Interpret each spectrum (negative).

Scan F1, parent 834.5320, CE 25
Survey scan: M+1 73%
78.9582;19.67
96.9689;3.18
152.9956;45.80 = C3H6O5P-
283.2659;100.00 = C18H35O2-
301.2185;4.91 = C20H29O2-
327.2345;18.40 = C22H31O2-
419.2585;62.70 = C21H40O6P-
437.2685;26.88 = C21H42O7P-
463.2280;7.95 = C25H36O6P-
747.5009;39.36 = C43H72O8P- (loss of C3H5NO2)
834.5352;7.45 = C46H77NO10P- precursor
Assignment: Fragments are those of a phosphatidylserine. Mass fits PS 18:0_22:6, C46H78NO10P, as [M-H]-. RT 563 s.

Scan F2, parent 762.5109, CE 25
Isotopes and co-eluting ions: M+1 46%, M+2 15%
78.9583;4.85 = O3P-
140.0114;8.31 = C2H7NO4P-
196.0391;6.03 = C5H11NO5P-
229.1965;7.13 = C17H25-
255.2338;88.67 = C16H31O2-
283.2440;42.72 = C21H31-
327.2344;100.00 = C22H31O2-
434.2713;3.76
452.2796;17.75 = C21H43NO7P-
762.5120;27.32 = C43H73NO8P- precursor
Assignment: phosphatidylethanolamine; PE 16:0_22:6; C43H74NO8P; [M-H]-. RT 569 s.

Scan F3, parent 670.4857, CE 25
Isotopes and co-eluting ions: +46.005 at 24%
225.1863;38.67 = C14H25O2-
251.2034;9.63 = C16H27O2-
253.2182;100.00 = C16H29O2-
279.2346;5.74 = C18H31O2-
416.2581;3.04
434.2691;6.81 = C21H41NO6P-
462.2982;4.26
670.4827;17.07 = C37H69NO7P- precursor
Assignment: C37H69NO7P-; most likely C37H70NO7P as [M-H]-. No structure assigned. Confidence 0.99. RT 556 s.

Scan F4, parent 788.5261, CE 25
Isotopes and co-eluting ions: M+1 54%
140.0115;9.59 = C2H7NO4P-
196.0382;7.08 = C5H11NO5P-
229.1971;5.92 = C17H25-
281.2497;97.17 = C18H33O2-
283.2442;46.29 = C21H31-
327.2343;100.00 = C22H31O2-
478.2957;16.61 = C23H45NO7P-
788.5269;26.64 = C45H75NO8P- precursor
Assignment: Level 3: PE 18:1_22:6 | C45H76NO8P | [M-H]-. Double-bond positions are not determined. RT 571 s.

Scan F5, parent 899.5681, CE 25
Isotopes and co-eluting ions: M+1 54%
78.9580;6.25
107.1012;4.19
147.8203;4.64
152.9958;12.44 = C3H6O5P-
219.8192;4.84
223.0006;7.55
241.0123;33.98 = C6H10O8P-
281.2503;37.30 = C18H33O2-
297.0385;7.58 = C9H14O9P-
304.3102;4.44
319.2652;46.02 = C21H35O2-
371.4460;4.65
415.8565;4.62
417.2435;18.98 = C21H38O6P-
485.4408;5.03
579.2959;14.29 = C27H48O11P-
739.9492;5.55
899.5709;100.00 = C48H84O13P- precursor
Assignment: [M-H]- of PI 18:1_21:3, C48H85O13P (rule-based lipid annotation). Double-bond positions are not determined. RT 571 s.

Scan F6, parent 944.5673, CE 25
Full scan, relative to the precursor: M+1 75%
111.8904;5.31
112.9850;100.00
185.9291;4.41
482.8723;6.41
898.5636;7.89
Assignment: Unassigned. RT 557 s.

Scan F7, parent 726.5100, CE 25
76.9900;3.02
84.9805;3.08
140.0121;5.70 = C2H7NO4P-
194.1985;3.08
196.0384;6.49 = C5H11NO5P-
251.2028;4.68 = C16H27O2-
253.2182;14.01 = C16H29O2-
265.2177;15.16 = C17H29O2-
267.2343;68.51 = C17H31O2-
277.2182;54.59 = C18H29O2-
279.2339;100.00 = C18H31O2-
281.2499;9.99 = C18H33O2-
293.2495;4.17 = C19H33O2-
466.3338;7.50
620.2803;3.82
620.3956;3.62
Assignment: Head-group and chain ions give phosphatidylethanolamine: PE 17:1_18:2, C40H74NO8P, [M-H]-. Double-bond positions are not determined. RT 572 s.

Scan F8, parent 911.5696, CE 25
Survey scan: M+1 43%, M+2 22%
78.9581;6.84
152.9953;12.79 = C3H6O5P-
223.0011;7.64 = C6H8O7P-
241.0125;34.99 = C6H10O8P-
259.0231;2.40 = C6H12O9P-
283.2654;19.13 = C18H35O2-
297.0396;5.86 = C9H14O9P-
303.2344;16.27 = C20H31O2-
309.2812;14.93 = C20H37O2-
315.0502;2.14 = C9H16O10P-
328.2375;2.53
329.2500;17.11 = C22H33O2-
419.2588;10.00 = C21H40O6P-
445.2735;5.36 = C23H42O6P-
581.3116;7.58 = C27H50O11P-
607.3279;5.39 = C29H52O11P-
851.6113;2.98
911.5696;100.00 = C49H84O13P- precursor
Assignment: Level 3: PI 40:5 | C49H85O13P | [M-H]-. Sum composition; the individual chains are not resolved. RT 569 s.

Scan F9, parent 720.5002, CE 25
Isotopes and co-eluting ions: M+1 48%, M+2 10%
203.1805;3.91
257.2285;21.31 = C19H29-
301.2185;100.00 = C20H29O2-
418.2751;6.63 = C21H41NO5P-
436.2850;20.92 = C21H43NO6P-
720.5009;19.59 = C41H71NO7P- precursor
Assignment: Ion formula C41H71NO7P-; adduct and structure open. Confidence 1.00. RT 573 s.

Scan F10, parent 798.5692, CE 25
106.0723;6.06
152.9954;6.18 = C3H6O5P-
259.2437;8.43 = C19H31-
269.2462;6.81
286.7022;6.11
303.2343;100.00 = C20H31O2-
398.2659;5.94
452.3174;14.10 = C22H47NO6P-
738.5482;37.55 = C42H77NO7P- (loss of C2H4O2)
Assignment: C44H81NO9P-; most likely C43H80NO7P as [M+HCOO]-. No structure assigned. Confidence 0.97. RT 575 s.

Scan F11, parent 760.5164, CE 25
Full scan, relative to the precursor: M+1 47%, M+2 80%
78.9582;34.94
96.9689;5.21
152.9955;66.75 = C3H6O5P-
251.2025;4.39 = C16H27O2-
253.2183;16.25 = C16H29O2-
255.2338;100.00 = C16H31O2-
281.2498;42.19 = C18H33O2-
283.2654;40.43 = C18H35O2-
389.2130;4.48 = C26H29O3-
391.2271;66.46 = C19H36O6P-
409.2372;21.11 = C19H38O7P-
417.2426;16.46 = C21H38O6P-
419.2581;24.26 = C21H40O6P-
435.2546;4.60
437.2689;10.10 = C21H42O7P-
673.4846;85.79 = C37H70O8P- (loss of C3H5NO2)
760.5143;20.74 = C40H75NO10P- precursor
Assignment: [M-H]- of PS 34:1, C40H76NO10P (rule-based lipid annotation). Only the total of carbons and double bonds is known. RT 571 s.

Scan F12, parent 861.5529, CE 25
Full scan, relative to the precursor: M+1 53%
78.9582;5.04
89.0233;2.89
152.9954;10.87 = C3H6O5P-
223.0018;7.76 = C6H8O7P-
241.0125;30.69 = C6H10O8P-
259.0229;2.56
281.2497;66.02 = C18H33O2-
297.0389;5.38 = C9H14O9P-
417.2430;17.99 = C21H38O6P-
579.2965;15.48 = C27H48O11P-
597.3104;2.63
861.5533;100.00 = C45H82O13P- precursor
Assignment: Lipid: PI 18:1_18:1 (C45H83O13P, [M-H]-). Chain lengths come from the fragments; sn-positions and double-bond positions are open. RT 560 s.

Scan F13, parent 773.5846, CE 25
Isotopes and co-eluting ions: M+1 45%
78.9583;6.21
168.0429;22.08 = C4H11NO4P-
281.2493;5.02 = C18H33O2-
713.5635;100.00 = C40H78N2O6P- (loss of C2H4O2)
Assignment: sphingomyelin; SM 36:2;O2; C41H81N2O6P; [M+HCOO]-. Sum composition; the individual chains are not resolved. RT 561 s.

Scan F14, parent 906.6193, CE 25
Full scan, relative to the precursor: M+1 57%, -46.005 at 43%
85.0290;4.31 = C4H5O2-
89.0236;55.47
97.0288;3.73
101.0237;38.43
113.0238;24.80 = C5H5O3-
119.0344;19.38 = C4H7O4-
131.0342;4.91
143.0343;11.16
149.0457;3.44
161.0453;17.29 = C6H9O5-
174.9559;5.38
179.0561;31.05 = C6H11O6-
221.0673;4.01 = C8H13O7-
255.2346;5.35 = C16H31O2-
536.5080;21.22 = C34H66NO3-
680.5475;9.49 = C40H74NO7-
698.5626;16.49
860.6142;100.00 = C46H86NO13- (loss of CH2O2)
Assignment: Ion formula C47H88NO15-; adduct and structure open. Confidence 0.97. RT 557 s.

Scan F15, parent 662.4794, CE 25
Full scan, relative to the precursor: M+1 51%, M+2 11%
140.0111;3.49
227.2021;100.00 = C14H27O2-
255.2337;46.39 = C16H31O2-
452.2784;3.98
662.4786;14.10 = C35H69NO8P- precursor
Assignment: Lipid: PE 14:0_16:0 (C35H70NO8P, [M-H]-). Branching and the place of the chain on the backbone are not determined. RT 575 s.

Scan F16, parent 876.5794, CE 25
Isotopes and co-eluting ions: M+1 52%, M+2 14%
168.0433;7.35 = C4H11NO4P-
224.0691;4.41 = C7H15NO5P-
229.1960;6.45 = C17H25-
281.2496;82.57 = C18H33O2-
283.2440;38.33 = C21H31-
327.2343;100.00 = C22H31O2-
488.3198;3.14
506.3257;15.10 = C25H49NO7P-
816.5579;55.66 = C47H79NO8P- (loss of C2H4O2)
Assignment: Level 3: PC 18:1_22:6 | C48H82NO8P | [M+HCOO]-. Chain lengths come from the fragments; sn-positions and double-bond positions are open. RT 556 s.

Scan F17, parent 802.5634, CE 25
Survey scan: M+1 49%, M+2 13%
168.0438;3.01
253.2182;100.00 = C16H29O2-
281.2498;67.43 = C18H33O2-
506.3275;4.31 = C25H49NO7P-
742.5430;42.09 = C41H77NO8P- (loss of C2H4O2)
Assignment: Level 3: PC 16:1_18:1 | C42H80NO8P | [M+HCOO]-. RT 568 s.

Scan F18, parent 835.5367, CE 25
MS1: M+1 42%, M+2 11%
78.9582;11.67
152.9955;28.27 = C3H6O5P-
223.0023;6.87 = C6H8O7P-
241.0125;28.88 = C6H10O8P-
255.2338;28.15 = C16H31O2-
281.2494;31.25 = C18H33O2-
283.2656;28.74 = C18H35O2-
284.2692;15.95
297.0397;4.13 = C9H14O9P-
327.2340;2.92 = C22H31O2-
391.2270;15.21 = C19H36O6P-
419.2579;12.16 = C21H40O6P-
420.2614;10.83
437.2685;5.51 = C21H42O7P-
438.2698;4.79
553.2812;11.68 = C25H46O11P-
748.5048;15.72
835.5376;100.00 = C43H80O13P- precursor
Assignment: PI 16:0_18:1, C43H81O13P, [M-H]-; phosphatidylinositol by its class-specific fragments. Chain lengths come from the fragments; sn-positions and double-bond positions are open. RT 556 s.

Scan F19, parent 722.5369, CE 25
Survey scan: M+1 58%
213.1877;13.06 = C13H25O2-
227.2021;100.00 = C14H27O2-
241.2173;13.87 = C15H29O2-
255.2336;23.66 = C16H31O2-
452.3160;6.69 = C22H47NO6P-
662.5153;59.72 = C36H73NO7P- (loss of C2H4O2)
Assignment: C38H77NO9P-; most likely C37H76NO7P as [M+HCOO]-. No structure assigned. Confidence 0.96. RT 560 s.

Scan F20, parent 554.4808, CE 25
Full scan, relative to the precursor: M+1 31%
209.1909;8.30 = C14H25O-
211.1434;5.11
245.0527;4.78
252.2334;9.86 = C16H30NO-
268.2319;5.86
280.2652;10.23 = C18H34NO-
301.9492;9.06
388.3345;5.00
448.9809;5.22
508.4748;100.00 = C32H62NO3- (loss of CH2O2)
508.5519;8.06
Assignment: Ion formula C33H64NO5-; adduct and structure open. Confidence 1.00. RT 566 s.

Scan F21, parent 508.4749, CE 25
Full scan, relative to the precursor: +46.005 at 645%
209.1916;15.69 = C14H25O-
226.2184;6.62 = C14H28NO-
235.2077;8.73 = C16H27O-
237.2239;12.41 = C16H29O-
252.2341;30.30 = C16H30NO-
254.2500;10.46 = C16H32NO-
255.2343;4.47 = C16H31O2-
263.2397;6.77 = C18H31O-
268.2293;4.88 = C16H30NO2-
280.2654;38.48 = C18H34NO-
296.2588;5.20
394.4646;4.25
420.1721;5.11
420.7031;3.79
460.4562;6.88
476.4498;6.44 = C31H58NO2- (loss of CH4O)
478.4655;16.88 = C31H60NO2- (loss of CH2O)
508.4753;100.00 = C32H62NO3- precursor
Assignment: Ion formula C32H62NO3-; adduct and structure open. Confidence 0.99. Possibly an in-source product of F20. RT 568 s.

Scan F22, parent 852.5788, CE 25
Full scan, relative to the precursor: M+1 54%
168.0433;3.80
224.0703;4.14 = C7H15NO5P-
255.2337;22.64 = C16H31O2-
259.2432;5.69 = C19H31-
281.2497;44.56 = C18H33O2-
303.2341;100.00 = C20H31O2-
329.2499;48.00 = C22H33O2-
506.3270;7.66 = C25H49NO7P-
792.5574;46.80 = C45H79NO8P- (loss of C2H4O2)
Assignment: PC 38:5, C46H82NO8P, [M+HCOO]-; phosphatidylcholine by its class-specific fragments. Sum composition; the individual chains are not resolved. RT 572 s.

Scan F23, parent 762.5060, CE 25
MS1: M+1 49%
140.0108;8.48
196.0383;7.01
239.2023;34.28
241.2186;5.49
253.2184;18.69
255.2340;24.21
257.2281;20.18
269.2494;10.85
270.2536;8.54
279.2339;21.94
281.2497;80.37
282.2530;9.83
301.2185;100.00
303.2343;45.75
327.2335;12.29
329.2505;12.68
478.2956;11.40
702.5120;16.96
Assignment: Unknown. RT 557 s.

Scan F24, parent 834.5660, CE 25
78.9582;19.70
152.9955;47.71 = C3H6O5P-
283.2657;100.00 = C18H35O2-
301.2184;4.87 = C20H29O2-
327.2342;15.76 = C22H31O2-
419.2584;56.88 = C21H40O6P-
437.2690;23.93 = C21H42O7P-
463.2268;6.59 = C25H36O6P-
747.5007;38.23 = C43H72O8P- (loss of C4H9NO)
Assignment: C47H81NO9P-; most likely C47H82NO9P as [M-H]-. No structure assigned. Confidence 0.95. RT 557 s.
Candidates for C47H82NO9P [M-H]-, with the chance of each: CCCCCC=CCC=CCC=CCC=CCC=CCCC(=O)OC(COC(=O)CCCCCCCCCCCCCCCCC)COP(=O)(O)OCC(N)C(C)=O: 0.48; not listed: 0.52

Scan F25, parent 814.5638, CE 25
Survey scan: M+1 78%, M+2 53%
78.9583;3.01
112.9848;3.77
168.0432;9.74 = C4H11NO4P-
224.0706;6.75 = C7H15NO5P-
241.2167;15.10
253.2181;85.40 = C16H29O2-
255.2313;3.34
265.2179;24.39 = C17H29O2-
267.2336;93.07 = C17H31O2-
279.2338;98.39 = C18H31O2-
281.2498;25.51 = C18H33O2-
291.2345;3.78
293.2500;46.56 = C19H33O2-
305.2503;35.16 = C20H33O2-
373.0131;3.05
492.3126;6.48 = C24H47NO7P-
754.5423;100.00 = C42H77NO8P- (loss of C2H4O2)
Assignment: PC 35:3, C43H80NO8P, [M+HCOO]-; phosphatidylcholine by its class-specific fragments. Sum composition; the individual chains are not resolved. RT 559 s.

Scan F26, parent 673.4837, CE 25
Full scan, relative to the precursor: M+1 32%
78.9582;27.49
96.9690;3.77
152.9955;70.31 = C3H6O5P-
253.2181;15.08 = C16H29O2-
255.2338;100.00 = C16H31O2-
281.2498;43.99 = C18H33O2-
283.2653;35.89 = C18H35O2-
391.2273;41.58 = C19H36O6P-
409.2372;18.41 = C19H38O7P-
417.2420;9.83 = C21H38O6P-
419.2578;13.10 = C21H40O6P-
435.2513;3.69
437.2677;6.63 = C21H42O7P-
673.4847;28.27 = C37H70O8P- precursor
Assignment: Lipid: PA 34:1 (C37H71O8P, [M-H]-). Only the total of carbons and double bonds is known. RT 571 s.

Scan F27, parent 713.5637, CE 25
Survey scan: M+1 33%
78.9582;15.25
168.0429;43.19 = C4H11NO4P-
251.2030;2.28 = C16H27O2-
252.2064;1.49
253.2185;1.54
255.2330;1.51
277.2181;4.01 = C18H29O2-
278.2221;1.98
713.5637;100.00 = C40H78N2O6P- precursor
Assignment: Ion formula C40H78N2O6P-; adduct and structure open. This ion alone may not settle the call. Confidence 0.91. RT 567 s.

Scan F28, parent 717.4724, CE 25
168.0429;6.09
227.2021;17.83 = C14H27O2-
228.2056;9.95
253.2182;100.00 = C16H29O2-
254.2216;66.70
255.2338;43.65 = C16H31O2-
256.2372;28.52
281.2497;24.00 = C18H33O2-
282.2531;18.40
481.3162;3.85
Assignment: Best ion formula, uncertain: C38H70O10P-. RT 562 s.

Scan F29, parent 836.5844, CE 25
78.9582;48.92
152.9956;100.00 = C3H6O5P-
241.0126;55.36 = C6H10O8P-
255.2333;40.15 = C16H31O2-
256.2373;21.33
281.2498;48.73 = C18H33O2-
282.2527;24.27
283.2657;88.79 = C18H35O2-
284.2690;73.42
285.2721;24.06
301.2186;83.33 = C20H29O2-
391.2260;19.69 = C19H36O6P-
419.2583;31.88 = C21H40O6P-
420.2611;46.69
421.2639;31.30 = C27H35NO3-•
438.2723;15.77
749.5070;56.54
776.5635;47.46 = C45H79NO7P- (loss of C2H4O2)
Assignment: C47H83NO9P-; most likely C46H82NO7P as [M+HCOO]-. No structure assigned. Likely class: Glycerophospholipids. Confidence 0.94. RT 561 s.

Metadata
Sample origin: Homo sapiens
MS platform: ABI Sciex 6600 TripleTOF
Genotype: circLARP2 knockout
Material: Cultured cells
Strain: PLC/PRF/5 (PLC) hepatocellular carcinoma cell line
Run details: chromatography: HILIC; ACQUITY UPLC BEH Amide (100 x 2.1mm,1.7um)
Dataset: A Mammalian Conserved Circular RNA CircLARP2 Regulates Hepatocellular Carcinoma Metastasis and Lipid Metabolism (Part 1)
